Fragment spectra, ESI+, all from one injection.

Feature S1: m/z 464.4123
383.3680 11 C28H47+
393.3523 16 C29H45+
394.3549 4
411.3642 100 C29H47O+
412.3666 21
429.3752 96 C29H49O2+
430.3781 17
464.4106 11 C29H54NO3+ (precursor)
-> Composition C29H54NO3+; not identified further. Estimated probability 1.00. RT 14.5 min.

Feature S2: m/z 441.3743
135.1146 10
149.1324 8
161.1316 8
177.1646 8 C13H21+
191.1801 16 C14H23+
203.1797 12 C15H23+
217.1950 10 C16H25+
423.3622 58 C30H47O+
424.3661 12
441.3732 100 C30H49O2+ (precursor)
-> Composition C30H49O2+; not identified further. Likely class: Prenol lipids. Estimated probability 1.00. RT 14.5 min.

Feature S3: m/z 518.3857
105.0341 70 C7H5O+
123.0448 5 C7H7O2+
123.0812 4
223.2053 4 C15H27O+
319.2999 28 C22H39O+
379.3101 7
441.3383 100 C29H45O3+
442.3402 19
501.3598 70 C31H49O5+
502.3611 15
-> C31H52NO5+; most likely C31H48O5 as [M+NH4]+. No structure assigned. Estimated probability 0.98. RT 14.5 min.

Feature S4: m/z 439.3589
163.1116 15 C11H15O+
201.1643 17 C15H21+
203.1790 19 C15H23+
205.1593 79 C14H21O+
215.1798 35 C16H23+
219.1747 100 C15H23O+
221.1907 32 C15H25O+
233.1907 55 C16H25O+
421.3478 60 C30H45O+
439.3583 76 C30H47O2+ (precursor)
-> Composition C30H47O2+; not identified further. Estimated probability 0.99. RT 14.5 min.

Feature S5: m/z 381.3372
95.0856 17 C7H11+
109.1017 14 C8H13+
113.0966 39 C7H13O+
125.0966 18 C8H13O+
141.1284 28 C9H17O+
303.3039 23 C22H39+
321.3162 100 C22H41O+
322.3181 18
339.3261 55 C22H43O2+
381.3372 82 C24H45O3+ (precursor)
-> C24H45O3+; most likely C24H44O3 as [M+H]+. No structure assigned. Estimated probability 0.82. RT 14.6 min.

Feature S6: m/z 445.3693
83.0860 52 C6H11+
97.1010 11 C7H13+
139.1490 83 C10H19+
271.2064 18 C19H27O+
325.2535 16
391.3369 40 C29H43+
409.3484 100 C29H45O+
410.3509 25
427.3575 26 C29H47O2+
445.3729 13 C29H49O3+ (precursor)
-> Composition C29H49O3+; not identified further. Likely class: Steroids and steroid derivatives. Estimated probability 0.97. RT 14.6 min.

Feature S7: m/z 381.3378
95.0858 10 C7H11+
109.1013 9 C8H13+
113.0963 25 C7H13O+
125.0968 16 C8H13O+
141.1283 19 C9H17O+
303.3058 21 C22H39+
321.3162 100 C22H41O+
322.3191 17
339.3260 46
381.3375 90 C24H45O3+ (precursor)
-> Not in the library, but it fragments like FA 22:1 offset by +42.0106 = +C2H2O. Likely C24H44O3, observed as [M+H]+. Treat the relationship as a lead only. RT 14.6 min.

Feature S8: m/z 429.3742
95.0855 3 C7H11+
159.1180 4
175.1116 4 C12H15O+
383.3691 4 C28H47+
393.3520 11 C29H45+
395.3677 5
411.3625 35 C29H47O+
412.3657 8
413.3795 6
429.3749 100 C29H49O2+ (precursor)
-> Composition C29H49O2+; not identified further. Estimated probability 1.00. RT 14.6 min.

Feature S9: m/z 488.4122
95.0859 6 C7H11+
109.1018 8 C8H13+
151.1122 9 C10H15O+
321.3155 8 C22H41O+
369.2812 7
435.3639 42 C31H47O+
436.3676 8
453.3740 100 C31H49O2+
454.3794 20
471.3835 11 C31H51O3+
-> C31H54NO3+; most likely C31H50O3 as [M+NH4]+. No structure assigned. Estimated probability 0.98. RT 14.6 min.

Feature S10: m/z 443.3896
95.0869 7 C7H11+
123.1167 9
177.1647 10 C13H21+
191.1833 6
215.1808 7 C16H23+
233.1910 20 C16H25O+
235.1693 28 C15H23O2+
245.1900 9 C17H25O+
425.3770 22 C30H49O+
443.3906 100 C30H51O2+ (precursor)
-> Composition C30H51O2+; not identified further. Estimated probability 1.00. RT 14.7 min.

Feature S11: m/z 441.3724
109.1008 9 C8H13+
121.1010 7
135.1171 7
169.1235 8 C10H17O2+
189.1640 7 C14H21+
191.1790 9 C14H23+
423.3631 35 C30H47O+
424.3671 7
425.3412 8 C29H45O2+
441.3727 100 C30H49O2+ (precursor)
-> Composition C30H49O2+; not identified further. Estimated probability 1.00. RT 14.8 min.

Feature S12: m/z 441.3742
95.0858 9 C7H11+
109.1018 8 C8H13+
149.1328 8
191.1805 32 C14H23+
203.1807 8 C15H23+
205.1953 8 C15H25+
217.1948 8 C16H25+
383.3336 12 C27H43O+
423.3641 15 C30H47O+
441.3747 100 C30H49O2+ (precursor)
-> Composition C30H49O2+; not identified further. Likely class: Prenol lipids. Estimated probability 1.00. RT 14.8 min.

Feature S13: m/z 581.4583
95.0855 11 C7H11+
109.1016 13 C8H13+
135.1178 11
149.1329 11
189.1643 13 C14H21+
191.1800 100 C14H23+
203.1787 16
299.2739 17 C22H35+
423.3641 19 C30H47O+
441.3745 63 C30H49O2+
-> Composition C38H61O4+; not identified further. Likely class: Prenol lipids. Estimated probability 0.97. RT 14.8 min.

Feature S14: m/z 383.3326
119.0861 15 C9H11+
147.1172 12
149.1336 23
161.1336 26
175.1483 35
191.1800 63 C14H23+
203.1813 16 C15H23+
217.1954 13 C16H25+
365.3209 21 C27H41+
383.3320 100 C27H43O+ (precursor)
-> Composition C27H43O+; not identified further. Estimated probability 0.99. RT 14.9 min.

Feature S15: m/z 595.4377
95.0877 34
109.1020 35 C8H13+
123.0805 57 C8H11O+
161.1335 25
173.1347 27
189.1641 38 C14H21+
219.1764 27 C15H23O+
421.3466 36 C30H45O+
437.3418 56 C30H45O2+
455.3544 100 C30H47O3+
-> Composition C38H59O5+; not identified further. Estimated probability 0.99. RT 14.9 min.

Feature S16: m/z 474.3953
161.1328 6
317.2477 7 C21H33O2+
331.2641 80 C22H35O2+
332.2669 11
349.2751 7 C22H37O3+
439.3589 36 C30H47O2+
440.3609 9
457.3701 100 C30H49O3+
458.3718 24
474.3965 13 C30H52NO3+ (precursor)
-> Composition C30H52NO3+; not identified further. Estimated probability 1.00. RT 14.9 min.

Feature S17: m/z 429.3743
384.3384 18 C27H44O+•
393.3555 8 C29H45+
394.3609 24 C29H46+•
395.3652 9
397.3471 78 C28H45O+
398.3521 14
411.3638 14 C29H47O+
412.3707 100 C29H48O+•
413.3744 25
429.3769 35 C29H49O2+ (precursor)
-> Composition C29H49O2+; not identified further. Likely class: Steroids and steroid derivatives. Estimated probability 1.00. RT 14.9 min.

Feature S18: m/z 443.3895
159.1182 3
173.1332 6 C13H17+
197.1887 4
255.2105 14 C19H27+
273.2228 15 C19H29O+
407.3672 9 C30H47+
424.3686 4
425.3795 75 C30H49O+
426.3822 18
443.3903 100 C30H51O2+ (precursor)
-> C30H51O2+; most likely C30H50O2 as [M+H]+. No structure assigned. Estimated probability 0.93. RT 14.9 min.

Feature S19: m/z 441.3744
109.1010 11 C8H13+
135.1166 10
149.1324 10
191.1799 43 C14H23+
203.1798 10 C15H23+
217.1954 12 C16H25+
315.2688 11 C22H35O+
383.3327 16 C27H43O+
423.3645 21 C30H47O+
441.3740 100 C30H49O2+ (precursor)
-> Composition C30H49O2+; not identified further. Estimated probability 1.00. RT 15.0 min.

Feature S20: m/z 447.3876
157.1019 4 C12H13+
159.1176 5
173.1331 5 C13H17+
383.3683 7 C28H47+
393.3549 60 C29H45+
394.3571 11
411.3665 100 C29H47O+
412.3682 24
429.3755 23 C29H49O2+
430.3782 5
-> C29H51O3+; most likely C29H50O3 as [M+H]+. No structure assigned. Estimated probability 0.97. RT 15.0 min.

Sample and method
Source given for the study: eudicotyledons
Acquired on: Maxis II q-TOF
Preparation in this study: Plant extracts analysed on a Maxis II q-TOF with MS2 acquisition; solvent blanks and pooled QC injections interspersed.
Project: Various plant parts
